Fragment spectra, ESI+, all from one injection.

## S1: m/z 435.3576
strong (>30%): 381.3266 [C26H41N2+ (3 H2O lost)]
medium (5-30%): 67.0545 [C5H7+] 70.0654 [C4H8N+] 79.0544 [C6H7+] 81.0700 [C6H9+] 86.0965 [C5H12N+] 91.0542 [C7H7+] 93.0698 [C7H9+] 95.0855 [C7H11+] 105.0699 [C8H9+] 107.0854 [C8H11+] 117.0699 [C9H9+] 119.0855 [C9H11+] 131.0857 [C10H11+] 145.1012 [C11H13+] 382.3340 [C26H42N2+•] 399.3386 [C26H43N2O+ (2 H2O lost)] 417.3495
Assignment: Likely formula C26H46N2O3 ([M+H]+, ion C26H47N2O3+). (p = 0.89). tR 2.1 min.

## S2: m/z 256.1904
strong (>30%): 67.0546 [C5H7+] 89.0597 133.0859 135.0666 232.9281 238.1800 [C14H24NO2+ (H2O lost)] 239.1488 256.1900 [C14H26NO3+ (precursor)]
medium (5-30%): 79.0545 [C6H7+] 81.0702 [C6H9+] 84.9598 91.0543 [C7H7+] 93.0697 [C7H9+] 95.0856 [C7H11+] 105.0697 [C8H9+] 121.1011 [C9H13+] 176.9381 250.9389
Assignment: Composition C14H26NO3+; not identified further. (p = 0.96). tR 2.1 min.

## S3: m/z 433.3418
strong (>30%): 67.0545 [C5H7+] 79.0544 [C6H7+] 81.0700 [C6H9+] 89.0597 91.0542 [C7H7+] 93.0699 [C7H9+] 95.0855 [C7H11+] 105.0699 [C8H9+] 107.0491 [C7H7O+] 117.0698 [C9H9+] 119.0855 [C9H11+] 129.0699 [C10H9+] 131.0853 [C10H11+] 145.1010 [C11H13+] 379.3115 [C26H39N2+ (3 H2O lost)] 397.3214 [C26H41N2O+ (2 H2O lost)] 415.3319 [C26H43N2O2+ (H2O lost)] 433.3438 [C26H45N2O3+ (precursor)]
Assignment: Composition C26H45N2O3+; not identified further. (p = 0.99). tR 2.3 min.

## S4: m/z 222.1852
strong (>30%): 67.0545 [C5H7+] 73.0286 79.0544 [C6H7+] 81.0700 [C6H9+] 89.0598 91.0542 [C7H7+] 93.0699 [C7H9+] 105.0699 [C8H9+]
medium (5-30%): 55.0547 [C4H7+] 95.0856 [C7H11+] 107.0853 [C8H11+] 109.1011 [C8H13+] 117.0698 [C9H9+] 119.0853 [C9H11+] 131.0855 133.0853 145.1012 [C11H13+ (C3H11NO lost)] 222.1854 [C14H24NO+ (precursor)]
Assignment: Composition C14H24NO+; not identified further. (p = 0.99). tR 2.4 min.

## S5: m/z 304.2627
strong (>30%): 67.0545 [C5H7+] 79.0543 [C6H7+] 81.0700 [C6H9+] 95.0855 [C7H11+] 304.2626 [C20H34NO+ (precursor)]
medium (5-30%): 55.0548 [C4H7+] 69.0702 [C5H9+] 91.0541 [C7H7+] 93.0699 [C7H9+] 95.0490 [C6H7O+] 104.0708 105.0696 [C8H9+] 107.0854 [C8H11+] 109.1013 [C8H13+] 117.0698 [C9H9+] 119.0857 [C9H11+] 121.1014 [C9H13+] 131.0858 [C10H11+]
Assignment: Composition C20H34NO+; not identified further. (p = 1.00). tR 2.4 min.

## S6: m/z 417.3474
strong (>30%): 67.0545 [C5H7+] 79.0543 [C6H7+] 81.0699 [C6H9+] 91.0542 [C7H7+] 93.0698 [C7H9+] 95.0854 [C7H11+] 105.0698 [C8H9+] 107.0854 [C8H11+] 117.0697 [C9H9+] 119.0854 [C9H11+] 131.0854 [C10H11+] 133.1011 [C10H13+] 145.1011 [C11H13+] 381.3263 [C26H41N2+ (2 H2O lost)] 382.3088 [C26H40NO+ (H2O + NH3 lost)] 399.3367 [C26H43N2O+ (H2O lost)] 417.3475 [C26H45N2O2+ (precursor)]
medium (5-30%): 143.0855 [C11H11+]
Assignment: Ion formula probably C26H45N2O2+. (p = 0.78). tR 2.6 min.

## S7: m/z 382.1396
strong (>30%): 135.0440 [C8H7O2+] 382.1398 [C20H20N3O5+ (precursor)]
medium (5-30%): 67.0545 [C5H7+] 122.0362 [C7H6O2+•] 125.0584 [C5H7N3O+•] 126.0663 [C5H8N3O+] 246.0870 [C12H12N3O3+] 298.1063 [C17H16NO4+ (C3H4N2O lost)] 365.1133 [C20H17N2O5+ (NH3 lost)]
weak (<5%): 79.0545 [C6H7+] 81.0700 [C6H9+] 91.0542 [C7H7+] 93.0699 [C7H9+] 95.0855 [C7H11+] 105.0698 [C8H9+] 247.0948 [C12H13N3O3+•] 308.0902 [C18H14NO4+ (C2H6N2O lost)] 351.0971 [C19H15N2O5+ (CH5N lost)]
Assignment: Likely formula C20H19N3O5 ([M+H]+, ion C20H20N3O5+). (p = 0.88). tR 2.7 min.

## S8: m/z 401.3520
strong (>30%): 67.0545 [C5H7+] 79.0543 [C6H7+] 81.0699 [C6H9+] 91.0541 [C7H7+] 93.0698 [C7H9+] 95.0854 [C7H11+] 105.0698 [C8H9+] 107.0854 [C8H11+] 117.0697 [C9H9+] 119.0854 [C9H11+] 129.0697 [C10H9+] 131.0854 [C10H11+] 143.0854 [C11H11+] 145.1010 [C11H13+] 157.1011 [C12H13+] 171.1166 [C13H15+] 366.3153 [C26H40N+ (H2O + NH3 lost)] 383.3420 [C26H43N2+ (H2O lost)]
Assignment: Likely formula C26H44N2O ([M+H]+, ion C26H45N2O+). (p = 0.74). tR 2.9 min.

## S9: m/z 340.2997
strong (>30%): 67.0545 [C5H7+] 79.0543 [C6H7+] 81.0700 [C6H9+] 91.0542 [C7H7+] 93.0698 [C7H9+] 95.0855 [C7H11+] 105.0698 [C8H9+] 107.0855 [C8H11+] 117.0698 [C9H9+] 119.0855 [C9H11+] 131.0854 [C10H11+] 133.1011 [C10H13+] 145.1011 [C11H13+] 340.2999 [C24H38N+ (precursor)]
medium (5-30%): 55.0547 [C4H7+] 121.1011 [C9H13+] 129.0697 [C10H9+] 159.1169 [C12H15+]
Assignment: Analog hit: Conessine | CC1C2CCC3C4CC=C5CC(N(C)C)CCC5(C)C4CCC32CN1C | [M+H]+ | delta -17.0265 | -H3N. Ion formula C24H38N+. Suggests ammonia lost, in the source or from an ammonium adduct. Treat the relationship as a lead only. tR 3.0 min.

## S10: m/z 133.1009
strong (>30%): 91.0542 [C7H7+ (C3H6 lost)] 105.0698 [C8H9+ (C2H4 lost)] 133.1011 [C10H13+ (precursor)]
medium (5-30%): 67.0545 [C5H7+ (C5H6 lost)] 79.0544 [C6H7+ (C4H6 lost)]
weak (<5%): 92.0574
Assignment: Composition C10H13+; not identified further. (p = 1.00). tR 3.2 min.

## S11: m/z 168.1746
strong (>30%): 67.0545 [C5H7+] 81.0700 [C6H9+ (C5H13N lost)] 95.0855 [C7H11+ (C4H11N lost)] 109.1012 [C8H13+ (C3H9N lost)] 168.1746 [C11H22N+ (precursor)]
medium (5-30%): 55.0547 [C4H7+] 69.0701 [C5H9+ (C6H13N lost)] 79.0543 [C6H7+ (C5H15N lost)] 83.0856 [C6H11+ (C5H11N lost)] 84.9597
weak (<5%): 56.0499 [C3H6N+]
Assignment: Composition C11H22N+; not identified further. (p = 1.00). tR 3.2 min.

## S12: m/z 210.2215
strong (>30%): 67.0546 [C5H7+] 81.0700 [C6H9+] 95.0855 [C7H11+] 210.2217 [C14H28N+ (precursor)]
medium (5-30%): 55.0547 [C4H7+] 69.0701 [C5H9+] 79.0544 [C6H7+] 83.0856 [C6H11+] 87.0441 97.1011 [C7H13+] 109.1011 [C8H13+] 123.1167 [C9H15+ (C5H13N lost)] 168.0769 175.0965
weak (<5%): 57.0704 [C4H9+] 80.9479 93.0700 [C7H9+] 150.0659
Assignment: Composition C14H28N+; not identified further. (p = 1.00). tR 3.4 min.

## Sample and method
Source given for the study: environmental samples
Instrument: Q Exactive
Preparation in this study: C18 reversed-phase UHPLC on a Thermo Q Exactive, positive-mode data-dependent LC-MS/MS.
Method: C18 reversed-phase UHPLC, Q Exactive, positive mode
Dataset: EMP 500 Metabolomics
